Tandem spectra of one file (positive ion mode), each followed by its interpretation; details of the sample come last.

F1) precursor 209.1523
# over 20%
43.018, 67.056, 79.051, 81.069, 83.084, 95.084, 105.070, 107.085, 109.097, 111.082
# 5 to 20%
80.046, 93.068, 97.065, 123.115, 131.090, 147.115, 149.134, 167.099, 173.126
Ion formula C13H21O2+; adduct and structure open. (p = 1.00).
Fragment ions: 149.134 C11H17+ (loss of C2H4O2); 111.082 C7H11O+ (loss of C6H10O); 107.085 C8H11+ (loss of C5H10O2); 105.070 C8H9+ (loss of C5H12O2); 97.065 C6H9O+ (loss of C7H12O); 95.084 C7H11+ (loss of C6H10O2); 83.084 C6H11+ (loss of C7H10O2); 81.069 C6H9+ (loss of C7H12O2); 67.056 C5H7+ (loss of C8H14O2); 43.018 C2H3O+ (loss of C11H18O)

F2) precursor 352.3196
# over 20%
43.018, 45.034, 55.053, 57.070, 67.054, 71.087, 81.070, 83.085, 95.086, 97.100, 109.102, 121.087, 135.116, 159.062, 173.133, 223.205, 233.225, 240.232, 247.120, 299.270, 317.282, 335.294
Best ion formula, uncertain: C22H42NO2+. (p = 0.61).
Fragment ions: 335.294 C22H39O2+ (loss of NH3); 317.282 C22H37O+ (loss of H2O + NH3); 240.232 C15H30NO+ (loss of C7H12O); 233.225 C17H29+ (loss of C5H13NO2); 223.205 C15H27O+ (loss of C7H15NO); 173.133 C13H17+ (loss of C9H25NO2); 135.116 C10H15+; 109.102 C8H13+; 97.100 C7H13+; 95.086 C7H11+; 83.085 C6H11+; 81.070 C6H9+; 71.087 C5H11+; 67.054 C5H7+; 57.070 C4H9+; 55.053 C4H7+; 45.034 C2H5O+; 43.018 C2H3O+

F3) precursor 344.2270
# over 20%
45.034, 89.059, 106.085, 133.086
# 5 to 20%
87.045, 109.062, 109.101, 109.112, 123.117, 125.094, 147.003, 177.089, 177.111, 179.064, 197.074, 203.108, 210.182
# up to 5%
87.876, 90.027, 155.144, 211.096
Ion formula C14H34NO8+; adduct and structure open. (p = 0.99).
Fragment ions: 177.111 C8H17O4+ (loss of C6H17NO4); 155.144 C10H19O+ (loss of C4H15NO7); 133.086 C6H13O3+; 125.094 C8H13O+; 123.117 C9H15+; 109.101 C8H13+; 89.059 C4H9O2+; 87.045 C4H7O2+; 45.034 C2H5O+

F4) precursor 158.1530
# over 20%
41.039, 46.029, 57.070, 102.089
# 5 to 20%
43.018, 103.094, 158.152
Likely formula C9H19NO ([M+H]+, ion C9H20NO+). Likely class: Carboxylic acids and derivatives. (p = 0.98).
Fragment ions: 158.152 C9H20NO+ (precursor); 57.070 C4H9+ (loss of C5H11NO); 46.029 CH4NO+ (loss of C8H16); 43.018 C2H3O+ (loss of C7H17N); 41.039 C3H5+ (loss of C6H15NO)

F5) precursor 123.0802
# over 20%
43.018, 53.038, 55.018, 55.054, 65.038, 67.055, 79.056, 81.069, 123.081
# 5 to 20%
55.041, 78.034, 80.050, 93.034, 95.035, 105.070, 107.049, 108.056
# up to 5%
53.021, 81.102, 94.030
Ion formula C8H11O+; adduct and structure open. (p = 0.97).
Fragment ions: 123.081 C8H11O+ (precursor); 107.049 C7H7O+ (loss of CH4); 105.070 C8H9+ (loss of H2O); 93.034 C6H5O+ (loss of C2H6); 81.069 C6H9+ (loss of C2H2O); 79.056 C6H7+ (loss of C2H4O); 67.055 C5H7+ (loss of C3H4O); 65.038 C5H5+ (loss of C3H6O); 55.054 C4H7+ (loss of C4H4O); 55.018 C3H3O+ (loss of C5H8); 53.038 C4H5+ (loss of C4H6O); 43.018 C2H3O+ (loss of C6H8)

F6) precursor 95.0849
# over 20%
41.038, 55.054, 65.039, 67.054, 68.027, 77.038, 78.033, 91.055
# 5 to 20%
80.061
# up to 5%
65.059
Ion formula C7H11+; adduct and structure open. (p = 0.92).
Fragment ions: 67.054 C5H7+ (loss of C2H4); 65.039 C5H5+ (loss of C2H6); 55.054 C4H7+ (loss of C3H4); 41.038 C3H5+ (loss of C4H6)

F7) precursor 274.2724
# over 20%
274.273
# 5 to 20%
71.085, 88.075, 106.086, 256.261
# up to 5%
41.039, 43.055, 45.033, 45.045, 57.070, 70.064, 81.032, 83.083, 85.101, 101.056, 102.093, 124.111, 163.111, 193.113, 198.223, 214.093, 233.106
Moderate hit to Lauryldiethanolamine, CCCCCCCCCCCCN(CCO)CCO; C16H35NO2 as [M+H]+. The formula is firmer than the structure. Branching and double-bond position are not determined by this spectrum.
Fragment ions: 274.273 C16H36NO2+ (precursor); 256.261 C16H34NO+ (loss of H2O); 106.086 C4H12NO2+ (loss of C12H24); 88.075 C4H10NO+ (loss of C12H26O); 85.101 C6H13+ (loss of C10H23NO2); 71.085 C5H11+; 70.064 C4H8N+; 57.070 C4H9+

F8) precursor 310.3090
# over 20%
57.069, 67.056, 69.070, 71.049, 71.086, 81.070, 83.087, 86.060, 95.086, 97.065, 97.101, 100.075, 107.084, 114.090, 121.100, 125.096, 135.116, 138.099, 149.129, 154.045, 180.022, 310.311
Best ion formula, uncertain: C20H40NO+. (p = 0.82).
Fragment ions: 310.311 C20H40NO+ (precursor); 135.116 C10H15+ (loss of C10H25NO); 125.096 C8H13O+ (loss of C12H27N); 121.100 C9H13+ (loss of C11H27NO); 114.090 C6H12NO+ (loss of C14H28); 107.084 C8H11+; 100.075 C5H10NO+; 97.101 C7H13+; 97.065 C6H9O+; 95.086 C7H11+; 86.060 C4H8NO+; 83.087 C6H11+; 81.070 C6H9+; 71.086 C5H11+; 71.049 C4H7O+; 69.070 C5H9+; 67.056 C5H7+; 57.069 C4H9+

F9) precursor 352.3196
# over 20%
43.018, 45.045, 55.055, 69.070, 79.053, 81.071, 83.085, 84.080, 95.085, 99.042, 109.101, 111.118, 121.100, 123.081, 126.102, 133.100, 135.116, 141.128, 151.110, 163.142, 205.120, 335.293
Ion formula C22H42NO2+; adduct and structure open. (p = 1.00).
Fragment ions: 335.293 C22H39O2+ (loss of NH3); 151.110 C10H15O+; 141.128 C9H17O+; 135.116 C10H15+; 133.100 C10H13+; 123.081 C8H11O+; 121.100 C9H13+; 111.118 C8H15+; 109.101 C8H13+; 99.042 C5H7O2+; 95.085 C7H11+; 84.080 C5H10N+; 83.085 C6H11+; 81.071 C6H9+; 79.053 C6H7+; 69.070 C5H9+; 55.055 C4H7+; 43.018 C2H3O+

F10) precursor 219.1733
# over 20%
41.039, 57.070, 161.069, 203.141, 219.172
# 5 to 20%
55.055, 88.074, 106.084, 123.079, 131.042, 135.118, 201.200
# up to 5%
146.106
Ion formula C15H23O+; adduct and structure open. (p = 1.00).
Structure candidates for C15H22O [M+H]+, most likely first: 0.16 C=C1C=C(C(C)(C)C)C(=O)C(C(C)(C)C)=C1; 0.05 3,5-Di-tert-butylbenzaldehyde, CC(C)(C)c1cc(C=O)cc(C(C)(C)C)c1; 0.79 something else
Fragment ions: 219.172 C15H23O+ (precursor); 203.141 C14H19O+ (loss of CH4); 135.118 C10H15+ (loss of C5H8O); 57.070 C4H9+ (loss of C11H14O); 55.055 C4H7+ (loss of C11H16O); 41.039 C3H5+ (loss of C12H18O)

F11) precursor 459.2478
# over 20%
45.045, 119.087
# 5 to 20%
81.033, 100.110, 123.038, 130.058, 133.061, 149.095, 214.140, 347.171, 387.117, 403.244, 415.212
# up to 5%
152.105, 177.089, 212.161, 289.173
No confident match or formula.

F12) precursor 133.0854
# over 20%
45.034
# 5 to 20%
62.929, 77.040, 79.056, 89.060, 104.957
Ion formula C6H13O3+; adduct and structure open. May be an in-source fragment. (p = 0.98).
Fragment ions: 89.060 C4H9O2+ (loss of C2H4O); 45.034 C2H5O+ (loss of C4H8O2)

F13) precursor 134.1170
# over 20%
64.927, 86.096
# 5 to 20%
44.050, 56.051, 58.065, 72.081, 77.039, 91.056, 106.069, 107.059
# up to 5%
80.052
Likely formula C6H15NO2 ([M+H]+, ion C6H16NO2+). (p = 0.91).
Fragment ions: 86.096 C5H12N+ (loss of CH4O2); 72.081 C4H10N+ (loss of C2H6O2); 58.065 C3H8N+ (loss of C3H8O2); 56.051 C3H6N+ (loss of C3H10O2); 44.050 C2H6N+ (loss of C4H10O2)

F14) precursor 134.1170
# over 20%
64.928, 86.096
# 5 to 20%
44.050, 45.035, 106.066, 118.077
Likely formula C6H15NO2 ([M+H]+, ion C6H16NO2+). (p = 0.91).
Fragment ions: 86.096 C5H12N+ (loss of CH4O2); 45.035 C2H5O+ (loss of C4H11NO); 44.050 C2H6N+ (loss of C4H10O2)

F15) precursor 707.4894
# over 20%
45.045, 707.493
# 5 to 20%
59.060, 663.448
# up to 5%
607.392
Not annotated.

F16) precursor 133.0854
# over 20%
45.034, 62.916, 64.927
Likely formula C6H12O3 ([M+H]+, ion C6H13O3+). (p = 0.95).
Structure candidates for C6H12O3 [M+H]+, most likely first: 0.41 Paraldehyde, CC1OC(C)OC(C)O1; 0.08 1-Acetoxy-1-ethoxyethane, CCOC(C)OC(C)=O; 0.05 4-methoxy-2-methyloxolan-3-ol, COC1COC(C)C1O; 0.04 2-Ethoxyethyl acetate, CCOCCOC(C)=O; 0.04 CCOC(=O)CC(C)O; 0.38 something else
Fragment ions: 45.034 C2H5O+ (loss of C4H8O2)

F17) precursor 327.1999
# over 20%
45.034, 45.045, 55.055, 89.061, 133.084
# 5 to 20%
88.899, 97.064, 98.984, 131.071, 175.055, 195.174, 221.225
heptaethylene glycol, OCCOCCOCCOCCOCCOCCOCCO; C14H30O8, [M+H]+. No standard was run. (p = 0.92).
Structure candidates for C14H30O8 [M+H]+, most likely first: 0.92 heptaethylene glycol, OCCOCCOCCOCCOCCOCCOCCO; 0.08 something else
Fragment ions: 195.174 C13H23O+ (loss of CH8O7); 131.071 C6H11O3+ (loss of C8H20O5); 97.064 C6H9O+; 89.061 C4H9O2+ from *CCOCCO; 55.055 C4H7+; 45.034 C2H5O+

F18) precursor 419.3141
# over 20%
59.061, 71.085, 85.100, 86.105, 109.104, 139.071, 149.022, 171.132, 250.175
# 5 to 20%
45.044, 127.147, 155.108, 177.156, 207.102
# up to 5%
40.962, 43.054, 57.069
Likely formula C26H42O4 ([M+H]+, ion C26H43O4+). (p = 0.90).
Structure candidates for C26H42O4 [M+H]+, most likely first: 0.29 Maxacalcitol, C=C1C(=CC=C2CCCC3(C)C2CCC3C(C)OCCC(C)(C)O)CC(O)CC1O; 0.08 Bis(3,5,5-trimethylhexyl) phthalate, CC(CCOC(=O)c1ccccc1C(=O)OCCC(C)CC(C)(C)C)CC(C)(C)C; 0.05 Diisononyl phthalate, CC(C)CCCCCCOC(=O)c1ccccc1C(=O)OCCCCCCC(C)C; 0.04 bis(4,5,5-trimethylhexyl) benzene-1,2-dicarboxylate, CC(CCCOC(=O)c1ccccc1C(=O)OCCCC(C)C(C)(C)C)C(C)(C)C; 0.54 something else
Fragment ions: 207.102 C12H15O3+; 155.108 C9H15O2+; 149.022 C8H5O3+; 127.147 C9H19+; 85.100 C6H13+; 71.085 C5H11+; 57.069 C4H9+; 43.054 C3H7+

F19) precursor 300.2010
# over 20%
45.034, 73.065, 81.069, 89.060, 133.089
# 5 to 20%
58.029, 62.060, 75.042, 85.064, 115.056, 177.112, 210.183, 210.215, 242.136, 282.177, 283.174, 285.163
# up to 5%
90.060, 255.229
Ion formula C12H30NO7+; adduct and structure open. (p = 0.91).
Fragment ions: 283.174 C12H27O7+ (loss of NH3); 115.056 C9H7+ (loss of C3H23NO7); 89.060 C4H9O2+; 85.064 C5H9O+; 81.069 C6H9+; 73.065 C4H9O+; 45.034 C2H5O+

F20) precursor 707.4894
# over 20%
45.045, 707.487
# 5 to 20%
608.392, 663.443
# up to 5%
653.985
No annotation.

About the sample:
Source: Homo sapiens
Acquired on: 6545 Q-TOF LC/MS
Study: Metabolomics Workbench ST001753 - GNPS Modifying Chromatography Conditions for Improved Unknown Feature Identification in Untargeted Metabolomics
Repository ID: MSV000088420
